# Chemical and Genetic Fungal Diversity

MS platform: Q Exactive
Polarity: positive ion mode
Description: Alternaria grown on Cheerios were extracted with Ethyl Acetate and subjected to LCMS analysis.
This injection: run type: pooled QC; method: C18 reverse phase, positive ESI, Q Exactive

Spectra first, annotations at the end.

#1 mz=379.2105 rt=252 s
107.0853 51 [C8H11+] / 123.0438 59 [C7H7O2+] /
141.0544 61 [C7H9O3+] / 145.1009 48 [C11H13+] /
177.0903 100 [C11H13O2+] / 223.0952 43 [C12H15O4+] /
325.1790 61 [C21H25O3+ (loss of 3 H2O)] / 343.1894 96 [C21H27O4+ (loss of 2 H2O)] /
361.1997 81 [C21H29O5+ (loss of H2O)] / 379.2099 84 [precursor]
#2 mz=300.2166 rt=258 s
85.0646 26 [C5H9O+] / 86.0599 40 [C4H8NO+] /
95.0853 58 [C7H11+] / 109.1010 36 [C8H13+] /
123.1166 29 [C9H15+] / 151.1478 100 [C11H19+] /
161.1322 20 [C12H17+] / 179.1427 46 [C12H19O+] /
282.2057 62 [C16H28NO3+ (loss of H2O)] / 300.2161 43 [precursor]
#3 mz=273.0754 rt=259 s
81.0697 1 / 98.0599 1 /
199.0747 2 [C13H11O2+ (loss of C2H2O3)] / 227.0699 6 [C14H11O3+ (loss of CH2O2)] /
231.0644 1 [C13H11O4+ (loss of C2H2O)] / 245.0804 4 [C14H13O4+ (loss of CO)] /
255.0646 16 [C15H11O4+ (loss of H2O)] / 256.0683 1 /
258.0514 1 / 273.0750 100 [precursor]

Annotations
1 (379.2105): The ion is C21H31O6+.
2 (300.2166): The ion is C16H30NO4+.
3 (273.0754): C15H13O5+; most likely C15H12O5 as [M+H]+. No structure assigned.
